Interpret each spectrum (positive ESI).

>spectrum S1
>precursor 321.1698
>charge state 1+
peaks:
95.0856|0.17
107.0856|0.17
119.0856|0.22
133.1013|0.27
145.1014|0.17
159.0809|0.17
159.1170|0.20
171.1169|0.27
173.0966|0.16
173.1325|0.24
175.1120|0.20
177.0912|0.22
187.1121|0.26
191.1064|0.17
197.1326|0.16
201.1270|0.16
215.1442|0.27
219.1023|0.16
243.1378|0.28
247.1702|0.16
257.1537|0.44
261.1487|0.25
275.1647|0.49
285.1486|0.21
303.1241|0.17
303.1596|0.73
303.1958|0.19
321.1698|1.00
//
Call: Assigned ions: 303.1596 C18H23O4+, 275.1647 C17H23O3+, 257.1537 C17H21O2+, 243.1378 C16H19O2+. Ion C18H25O5+, likely [M+H]+ of C18H24O5; structure open. (p = 0.85). It comes off at 7.6 min.

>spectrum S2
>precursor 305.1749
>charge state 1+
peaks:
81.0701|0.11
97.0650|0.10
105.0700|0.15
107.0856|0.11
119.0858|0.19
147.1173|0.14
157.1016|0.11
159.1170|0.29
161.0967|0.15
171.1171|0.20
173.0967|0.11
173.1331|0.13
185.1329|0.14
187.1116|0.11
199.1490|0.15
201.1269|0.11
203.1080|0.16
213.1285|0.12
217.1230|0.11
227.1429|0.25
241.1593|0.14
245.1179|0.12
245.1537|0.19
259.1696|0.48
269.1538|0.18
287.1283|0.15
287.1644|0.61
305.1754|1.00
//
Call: The ion is C18H25O4+. (p = 1.00). It comes off at 7.6 min.

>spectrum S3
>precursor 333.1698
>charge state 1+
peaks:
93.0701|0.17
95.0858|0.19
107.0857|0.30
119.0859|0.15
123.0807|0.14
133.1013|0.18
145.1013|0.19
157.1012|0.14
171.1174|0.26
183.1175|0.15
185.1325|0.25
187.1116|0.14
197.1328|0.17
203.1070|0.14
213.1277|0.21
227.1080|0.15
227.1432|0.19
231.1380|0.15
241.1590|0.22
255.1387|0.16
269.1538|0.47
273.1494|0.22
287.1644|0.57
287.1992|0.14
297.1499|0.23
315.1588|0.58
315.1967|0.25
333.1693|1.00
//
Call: Fragment formulas: 315.1588 C19H23O4+, 287.1644 C18H23O3+. The ion is C19H25O5+. (p = 1.00). It comes off at 7.7 min.

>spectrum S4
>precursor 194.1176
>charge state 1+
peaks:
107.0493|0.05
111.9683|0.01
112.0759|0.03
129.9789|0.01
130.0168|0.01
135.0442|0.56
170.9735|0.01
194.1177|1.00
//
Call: Assigned ions: 135.0442 C8H7O2+, 112.0759 C6H10NO+, 107.0493 C7H7O+. The ion is C11H16NO2+. (p = 0.99). It comes off at 7.7 min.

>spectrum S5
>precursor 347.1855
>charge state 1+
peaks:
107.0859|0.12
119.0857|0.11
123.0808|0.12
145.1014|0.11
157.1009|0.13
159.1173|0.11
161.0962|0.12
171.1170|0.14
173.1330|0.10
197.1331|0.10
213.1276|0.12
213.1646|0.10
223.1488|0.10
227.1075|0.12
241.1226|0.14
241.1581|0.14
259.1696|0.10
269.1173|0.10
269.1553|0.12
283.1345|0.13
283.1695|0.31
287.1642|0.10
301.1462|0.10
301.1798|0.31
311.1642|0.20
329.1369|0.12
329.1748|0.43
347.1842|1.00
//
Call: Fragment formulas: 329.1748 C20H25O4+, 311.1642 C20H23O3+, 301.1798 C19H25O3+, 283.1695 C19H23O2+. The ion is C20H27O5+. (p = 1.00). It comes off at 7.7 min.

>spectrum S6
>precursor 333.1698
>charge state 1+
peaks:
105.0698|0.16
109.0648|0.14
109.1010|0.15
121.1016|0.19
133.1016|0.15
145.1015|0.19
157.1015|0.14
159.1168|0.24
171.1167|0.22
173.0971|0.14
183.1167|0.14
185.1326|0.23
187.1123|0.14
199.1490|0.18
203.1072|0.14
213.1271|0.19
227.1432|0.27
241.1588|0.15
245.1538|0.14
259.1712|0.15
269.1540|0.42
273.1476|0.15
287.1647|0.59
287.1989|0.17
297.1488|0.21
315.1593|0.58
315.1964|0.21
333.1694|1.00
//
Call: The ion is C19H25O5+. (p = 1.00). It comes off at 7.9 min.

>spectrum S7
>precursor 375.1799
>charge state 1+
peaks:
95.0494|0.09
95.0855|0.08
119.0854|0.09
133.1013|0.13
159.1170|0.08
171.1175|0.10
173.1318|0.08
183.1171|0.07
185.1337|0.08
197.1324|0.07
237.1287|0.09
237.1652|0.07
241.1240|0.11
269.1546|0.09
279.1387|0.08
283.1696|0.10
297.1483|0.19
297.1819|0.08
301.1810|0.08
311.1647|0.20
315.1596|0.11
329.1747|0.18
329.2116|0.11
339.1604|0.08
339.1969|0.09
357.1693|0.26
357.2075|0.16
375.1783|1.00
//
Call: No confident match or formula. It comes off at 7.9 min.

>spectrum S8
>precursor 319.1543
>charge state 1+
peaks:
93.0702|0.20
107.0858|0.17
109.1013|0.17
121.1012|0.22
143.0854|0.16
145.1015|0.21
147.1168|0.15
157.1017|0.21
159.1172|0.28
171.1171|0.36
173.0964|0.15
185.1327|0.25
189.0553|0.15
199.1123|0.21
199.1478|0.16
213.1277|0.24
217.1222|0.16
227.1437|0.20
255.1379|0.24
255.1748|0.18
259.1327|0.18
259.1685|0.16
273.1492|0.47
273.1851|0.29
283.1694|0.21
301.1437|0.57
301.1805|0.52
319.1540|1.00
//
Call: The ion is C18H23O5+. (p = 1.00). It comes off at 7.9 min.

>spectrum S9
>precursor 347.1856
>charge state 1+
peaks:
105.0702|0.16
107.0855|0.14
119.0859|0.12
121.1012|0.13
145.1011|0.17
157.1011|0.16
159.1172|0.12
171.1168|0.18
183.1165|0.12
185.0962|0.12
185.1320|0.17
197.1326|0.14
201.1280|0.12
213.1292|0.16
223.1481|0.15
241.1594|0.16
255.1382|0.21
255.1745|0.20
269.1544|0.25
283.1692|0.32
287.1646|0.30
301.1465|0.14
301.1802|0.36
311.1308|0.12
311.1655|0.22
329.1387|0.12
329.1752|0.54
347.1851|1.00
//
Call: The ion is C20H27O5+. (p = 1.00). It comes off at 7.9 min.

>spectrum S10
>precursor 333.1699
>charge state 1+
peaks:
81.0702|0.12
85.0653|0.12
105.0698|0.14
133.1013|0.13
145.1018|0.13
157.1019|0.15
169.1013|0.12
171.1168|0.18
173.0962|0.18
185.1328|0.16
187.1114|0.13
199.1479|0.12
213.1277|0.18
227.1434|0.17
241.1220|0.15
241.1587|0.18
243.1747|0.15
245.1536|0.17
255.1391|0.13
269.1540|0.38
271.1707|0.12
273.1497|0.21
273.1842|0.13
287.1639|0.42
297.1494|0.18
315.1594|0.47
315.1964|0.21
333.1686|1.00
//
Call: The ion is C19H25O5+. (p = 1.00). It comes off at 8.0 min.

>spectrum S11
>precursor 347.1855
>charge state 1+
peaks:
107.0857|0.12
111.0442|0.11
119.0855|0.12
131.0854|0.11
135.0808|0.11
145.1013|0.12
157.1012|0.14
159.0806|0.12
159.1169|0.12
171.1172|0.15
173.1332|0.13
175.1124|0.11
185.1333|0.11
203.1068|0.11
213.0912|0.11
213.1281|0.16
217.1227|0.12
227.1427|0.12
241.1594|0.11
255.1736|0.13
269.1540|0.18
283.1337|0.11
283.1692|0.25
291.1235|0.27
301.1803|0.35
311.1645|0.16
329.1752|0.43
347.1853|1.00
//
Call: The ion is C20H27O5+. (p = 1.00). It comes off at 8.0 min.

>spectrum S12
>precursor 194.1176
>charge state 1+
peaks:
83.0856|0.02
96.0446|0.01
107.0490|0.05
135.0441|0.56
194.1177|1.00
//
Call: The ion is C11H16NO2+. (p = 0.99). It comes off at 8.1 min.

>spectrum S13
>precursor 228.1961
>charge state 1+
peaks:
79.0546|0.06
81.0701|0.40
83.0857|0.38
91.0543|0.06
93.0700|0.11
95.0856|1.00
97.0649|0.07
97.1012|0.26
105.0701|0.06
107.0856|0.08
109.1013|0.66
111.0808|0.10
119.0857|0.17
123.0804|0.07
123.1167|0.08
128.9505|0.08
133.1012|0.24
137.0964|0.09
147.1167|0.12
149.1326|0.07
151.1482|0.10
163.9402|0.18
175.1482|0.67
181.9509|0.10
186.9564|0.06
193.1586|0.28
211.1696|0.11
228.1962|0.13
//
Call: The ion is C13H26NO2+. Class: Fatty Acyls. (p = 1.00). It comes off at 8.1 min.

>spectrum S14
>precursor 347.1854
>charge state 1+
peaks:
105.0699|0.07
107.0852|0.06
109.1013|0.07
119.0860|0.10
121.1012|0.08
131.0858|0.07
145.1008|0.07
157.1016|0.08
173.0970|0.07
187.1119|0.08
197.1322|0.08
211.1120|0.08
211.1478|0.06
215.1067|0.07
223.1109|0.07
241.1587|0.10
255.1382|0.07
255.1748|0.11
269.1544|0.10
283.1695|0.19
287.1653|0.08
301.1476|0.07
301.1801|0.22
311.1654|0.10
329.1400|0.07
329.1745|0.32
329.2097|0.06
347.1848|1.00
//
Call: The ion is C20H27O5+. (p = 0.99). It comes off at 8.1 min.

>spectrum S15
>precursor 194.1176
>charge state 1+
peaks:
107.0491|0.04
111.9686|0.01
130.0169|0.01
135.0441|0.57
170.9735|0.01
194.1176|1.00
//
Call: The ion is C11H16NO2+. (p = 0.99). It comes off at 8.2 min.

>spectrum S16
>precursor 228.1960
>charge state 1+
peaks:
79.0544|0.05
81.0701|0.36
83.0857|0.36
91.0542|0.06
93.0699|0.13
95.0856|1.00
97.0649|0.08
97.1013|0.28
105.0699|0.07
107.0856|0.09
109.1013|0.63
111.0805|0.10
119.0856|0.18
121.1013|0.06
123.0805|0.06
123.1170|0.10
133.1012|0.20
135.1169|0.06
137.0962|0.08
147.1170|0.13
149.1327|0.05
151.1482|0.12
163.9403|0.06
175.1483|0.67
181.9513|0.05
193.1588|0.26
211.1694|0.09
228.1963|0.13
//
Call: The ion is C13H26NO2+. Class: Fatty Acyls. (p = 1.00). It comes off at 8.3 min.

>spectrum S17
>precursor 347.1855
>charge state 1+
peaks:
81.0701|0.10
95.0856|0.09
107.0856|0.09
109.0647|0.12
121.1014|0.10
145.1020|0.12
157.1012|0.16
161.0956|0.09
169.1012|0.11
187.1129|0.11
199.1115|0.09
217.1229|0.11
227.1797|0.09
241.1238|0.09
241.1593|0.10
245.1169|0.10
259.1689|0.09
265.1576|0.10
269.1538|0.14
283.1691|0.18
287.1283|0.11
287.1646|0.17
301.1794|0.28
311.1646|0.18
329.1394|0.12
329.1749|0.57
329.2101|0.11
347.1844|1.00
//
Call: The ion is C20H27O5+. (p = 1.00). It comes off at 8.4 min.

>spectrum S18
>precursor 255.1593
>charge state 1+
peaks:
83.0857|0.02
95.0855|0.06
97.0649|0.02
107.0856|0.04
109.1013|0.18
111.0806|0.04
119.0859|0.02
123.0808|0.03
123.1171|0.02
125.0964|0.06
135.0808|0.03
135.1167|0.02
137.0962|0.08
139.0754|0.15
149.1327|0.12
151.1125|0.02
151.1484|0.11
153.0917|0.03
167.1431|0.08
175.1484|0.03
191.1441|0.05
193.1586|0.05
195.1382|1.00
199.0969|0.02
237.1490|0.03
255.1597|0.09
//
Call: The ion is C14H23O4+. (p = 0.99). It comes off at 8.5 min.

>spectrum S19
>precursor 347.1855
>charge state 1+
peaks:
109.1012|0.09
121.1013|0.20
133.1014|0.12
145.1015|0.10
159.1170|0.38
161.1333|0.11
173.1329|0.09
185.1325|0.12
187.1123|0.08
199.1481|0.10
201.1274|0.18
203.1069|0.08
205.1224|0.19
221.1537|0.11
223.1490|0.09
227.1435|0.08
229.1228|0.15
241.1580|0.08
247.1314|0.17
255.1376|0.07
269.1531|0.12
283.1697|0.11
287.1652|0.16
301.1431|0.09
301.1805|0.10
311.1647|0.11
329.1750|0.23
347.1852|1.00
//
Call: The ion is C20H27O5+. (p = 1.00). It comes off at 8.6 min.

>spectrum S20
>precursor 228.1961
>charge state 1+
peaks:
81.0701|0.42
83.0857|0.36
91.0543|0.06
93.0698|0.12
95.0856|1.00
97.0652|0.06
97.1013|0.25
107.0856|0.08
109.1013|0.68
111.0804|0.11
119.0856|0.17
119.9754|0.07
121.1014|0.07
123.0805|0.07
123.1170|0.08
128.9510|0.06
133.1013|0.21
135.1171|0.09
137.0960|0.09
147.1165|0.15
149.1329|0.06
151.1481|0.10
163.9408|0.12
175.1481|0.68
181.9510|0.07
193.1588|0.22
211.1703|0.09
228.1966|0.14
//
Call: Fragment formulas: 175.1481 C13H19+, 95.0856 C7H11+. The ion is C13H26NO2+. Class: Fatty Acyls. (p = 1.00). It comes off at 9.4 min.

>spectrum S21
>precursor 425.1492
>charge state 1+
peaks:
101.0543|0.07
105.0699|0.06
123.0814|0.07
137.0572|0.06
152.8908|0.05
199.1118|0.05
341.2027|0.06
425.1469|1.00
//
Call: Unassigned. It comes off at 9.6 min.

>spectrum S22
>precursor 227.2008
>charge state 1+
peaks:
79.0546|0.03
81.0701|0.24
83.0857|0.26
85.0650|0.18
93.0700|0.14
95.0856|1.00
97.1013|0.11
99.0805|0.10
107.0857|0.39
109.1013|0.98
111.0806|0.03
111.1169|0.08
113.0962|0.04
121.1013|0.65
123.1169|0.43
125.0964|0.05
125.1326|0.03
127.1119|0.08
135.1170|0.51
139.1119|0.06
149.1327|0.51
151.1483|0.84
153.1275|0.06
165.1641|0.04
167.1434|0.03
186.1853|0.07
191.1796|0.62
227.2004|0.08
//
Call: The ion is C14H27O2+. (p = 1.00). It comes off at 9.7 min.

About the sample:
Source given for the study: environmental samples
Acquired on: Q Exactive
Preparation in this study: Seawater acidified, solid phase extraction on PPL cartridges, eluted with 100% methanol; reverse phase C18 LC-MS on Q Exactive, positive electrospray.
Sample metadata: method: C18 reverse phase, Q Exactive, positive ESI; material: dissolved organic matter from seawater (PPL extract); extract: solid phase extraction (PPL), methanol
Project: Lab ETNP 2017 and 2018
Accession: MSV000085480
